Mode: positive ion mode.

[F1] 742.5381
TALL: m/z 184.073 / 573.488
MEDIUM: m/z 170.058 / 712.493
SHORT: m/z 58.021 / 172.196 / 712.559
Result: The ion is C41H77NO8P+. Likely class: Glycerophospholipids. (p = 0.99). RT = 774 s.
Peak assignments: 170.058 = C4H13NO4P+; 573.488 = C37H65O4+; 712.493 = C39H71NO8P+ loss of C2H6

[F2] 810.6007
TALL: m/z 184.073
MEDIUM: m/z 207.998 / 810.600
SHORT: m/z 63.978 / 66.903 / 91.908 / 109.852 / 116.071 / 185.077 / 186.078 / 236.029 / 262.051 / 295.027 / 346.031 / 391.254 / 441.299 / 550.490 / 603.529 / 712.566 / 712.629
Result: Level 3: PC 38:4 | C46H84NO8P | [M+H]+. RT = 774 s

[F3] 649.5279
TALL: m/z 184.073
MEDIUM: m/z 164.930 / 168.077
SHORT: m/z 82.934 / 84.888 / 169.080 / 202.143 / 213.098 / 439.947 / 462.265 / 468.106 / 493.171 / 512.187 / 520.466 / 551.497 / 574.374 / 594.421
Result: sphingomyelin; SM 30:0;O2; C35H73N2O6P; [M+H]+. Only the total of carbons and double bonds is known. RT = 764 s

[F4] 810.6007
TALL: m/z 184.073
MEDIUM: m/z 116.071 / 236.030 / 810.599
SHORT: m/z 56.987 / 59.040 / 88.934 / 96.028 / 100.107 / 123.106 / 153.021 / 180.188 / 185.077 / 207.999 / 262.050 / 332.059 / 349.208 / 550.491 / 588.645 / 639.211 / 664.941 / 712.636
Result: Fragments are those of a phosphatidylcholine. Mass fits PC 38:4, C46H84NO8P, as [M+H]+. Sum composition; the individual chains are not resolved. RT = 771 s.
Peak assignments: 116.071 = C5H10NO2+; 810.599 = precursor

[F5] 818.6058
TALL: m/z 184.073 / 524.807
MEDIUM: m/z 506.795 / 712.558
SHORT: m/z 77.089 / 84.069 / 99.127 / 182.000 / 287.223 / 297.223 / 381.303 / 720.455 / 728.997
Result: Lipid: PC O-40:7 (C48H84NO7P, [M+H]+). Only the total of carbons and double bonds is known. RT = 759 s.
Peak assignments: 182.000 = C7H5NO3P+; 287.223 = C16H31O4+; 712.558 = C45H77O4P+•

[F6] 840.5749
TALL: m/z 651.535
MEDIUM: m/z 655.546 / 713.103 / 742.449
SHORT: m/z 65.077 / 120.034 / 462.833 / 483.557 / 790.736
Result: [M+NH4]+ of PG 40:6, C46H79O10P (rule-based lipid annotation). Sum composition; the individual chains are not resolved. RT = 770 s

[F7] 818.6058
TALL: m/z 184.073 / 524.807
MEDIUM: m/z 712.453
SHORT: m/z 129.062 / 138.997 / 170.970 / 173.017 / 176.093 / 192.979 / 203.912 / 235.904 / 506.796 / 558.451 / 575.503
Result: Lipid: PC O-40:7 (C48H84NO7P, [M+H]+). RT = 762 s.
Peak assignments: 176.093 = C7H14NO4+; 558.451 = C35H60NO4+; 575.503 = C37H67O4+

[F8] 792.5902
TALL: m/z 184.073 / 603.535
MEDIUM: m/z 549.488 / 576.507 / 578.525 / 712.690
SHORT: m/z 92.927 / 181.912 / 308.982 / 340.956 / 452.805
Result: Level 3: PC O-38:6 | C46H82NO7P | [M+H]+. RT = 771 s.
Peak assignments: 549.488 = C35H65O4+; 603.535 = C39H71O4+

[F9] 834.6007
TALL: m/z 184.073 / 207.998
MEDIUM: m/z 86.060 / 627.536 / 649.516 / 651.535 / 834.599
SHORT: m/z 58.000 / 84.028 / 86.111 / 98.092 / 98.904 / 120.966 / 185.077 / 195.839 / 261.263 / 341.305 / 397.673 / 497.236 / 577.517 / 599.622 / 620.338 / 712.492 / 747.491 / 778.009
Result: Level 3: PC 40:6 | C48H84NO8P | [M+H]+. Only the total of carbons and double bonds is known. RT = 765 s.
Peak assignments: 86.060 = C4H8NO+; 627.536 = C41H71O4+; 649.516 = C36H74O7P+; 651.535 = C43H71O4+; 834.599 = precursor

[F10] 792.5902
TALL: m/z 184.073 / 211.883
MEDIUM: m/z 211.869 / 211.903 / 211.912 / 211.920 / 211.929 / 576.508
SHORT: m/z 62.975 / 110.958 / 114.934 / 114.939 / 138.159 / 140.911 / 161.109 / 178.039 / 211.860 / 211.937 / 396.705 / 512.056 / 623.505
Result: [M+H]+ of PC O-38:6, C46H82NO7P (rule-based lipid annotation). RT = 759 s.
Peak assignments: 623.505 = C41H67O4+

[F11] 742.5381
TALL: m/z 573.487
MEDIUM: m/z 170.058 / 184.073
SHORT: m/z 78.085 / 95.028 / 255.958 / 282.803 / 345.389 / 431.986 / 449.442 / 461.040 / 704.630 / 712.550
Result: Likely formula C41H76NO8P ([M+H]+, ion C41H77NO8P+). Likely class: Glycerophospholipids. (p = 0.97). RT = 771 s.
Peak assignments: 170.058 = C4H13NO4P+; 573.487 = C37H65O4+

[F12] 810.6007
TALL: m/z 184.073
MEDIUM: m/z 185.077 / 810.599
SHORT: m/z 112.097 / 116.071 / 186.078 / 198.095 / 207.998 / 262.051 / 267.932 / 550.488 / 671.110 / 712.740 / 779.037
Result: Lipid: PC 38:4 (C46H84NO8P, [M+H]+). Only the total of carbons and double bonds is known. RT = 780 s

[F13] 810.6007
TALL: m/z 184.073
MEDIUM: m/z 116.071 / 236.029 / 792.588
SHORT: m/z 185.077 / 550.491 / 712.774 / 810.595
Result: Fragments are those of a phosphatidylcholine. Mass fits PC 38:4, C46H84NO8P, as [M+H]+. RT = 760 s.
Peak assignments: 116.071 = C5H10NO2+; 810.595 = precursor

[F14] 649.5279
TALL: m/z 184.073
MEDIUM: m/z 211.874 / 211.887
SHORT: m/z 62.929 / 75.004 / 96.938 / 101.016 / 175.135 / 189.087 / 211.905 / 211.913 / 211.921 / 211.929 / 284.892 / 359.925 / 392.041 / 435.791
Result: Level 3: SM 30:0;O2 | C35H73N2O6P | [M+H]+. Sum composition; the individual chains are not resolved. RT = 778 s

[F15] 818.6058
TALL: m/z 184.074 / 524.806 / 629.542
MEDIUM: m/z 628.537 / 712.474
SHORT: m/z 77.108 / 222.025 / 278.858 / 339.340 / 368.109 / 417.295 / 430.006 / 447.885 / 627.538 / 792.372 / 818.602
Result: [M+H]+ of PC O-40:7, C48H84NO7P (rule-based lipid annotation). RT = 765 s

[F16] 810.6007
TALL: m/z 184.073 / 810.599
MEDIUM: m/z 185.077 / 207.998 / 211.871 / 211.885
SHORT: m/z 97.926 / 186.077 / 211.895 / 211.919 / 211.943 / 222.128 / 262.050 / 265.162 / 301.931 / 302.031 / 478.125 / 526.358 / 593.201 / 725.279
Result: Fragments are those of a phosphatidylcholine. Mass fits PC 38:4, C46H84NO8P, as [M+H]+. Sum composition; the individual chains are not resolved. RT = 777 s

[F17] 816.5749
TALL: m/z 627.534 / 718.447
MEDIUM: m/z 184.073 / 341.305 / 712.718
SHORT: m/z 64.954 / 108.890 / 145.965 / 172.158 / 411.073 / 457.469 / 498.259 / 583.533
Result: PG 38:4, C44H79O10P, [M+NH4]+; phosphatidylglycerol (or its isomer BMP) by its class-specific fragments. Sum composition; the individual chains are not resolved. RT = 763 s.
Peak assignments: 341.305 = C21H41O3+; 627.534 = C41H71O4+

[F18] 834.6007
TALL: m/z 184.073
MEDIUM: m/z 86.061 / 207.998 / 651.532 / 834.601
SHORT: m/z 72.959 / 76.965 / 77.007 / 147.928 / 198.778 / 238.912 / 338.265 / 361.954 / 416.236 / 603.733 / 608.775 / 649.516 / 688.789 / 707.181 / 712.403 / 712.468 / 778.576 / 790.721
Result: Fragments are those of a phosphatidylcholine. Mass fits PC 40:6, C48H84NO8P, as [M+H]+. Only the total of carbons and double bonds is known. RT = 762 s.
Peak assignments: 86.061 = C4H8NO+; 649.516 = C36H74O7P+; 651.532 = C36H76O7P+; 834.601 = precursor

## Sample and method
Species: Saccharomyces cerevisiae
Acquired on: Q Exactive
Study design: Targeted lipidomics validation of LipidCreator transition lists in a yeast lipid matrix. Target lipids were spiked into Saccharomyces cerevisiae extract alongside decoy lipids to assess true and false identifications. No experimental group comparison is designed.
Sample: method: LC-MS PRM, Q Exactive HF, C18 reverse phase; material: yeast lipid extract spiked with target lipid standards
Project: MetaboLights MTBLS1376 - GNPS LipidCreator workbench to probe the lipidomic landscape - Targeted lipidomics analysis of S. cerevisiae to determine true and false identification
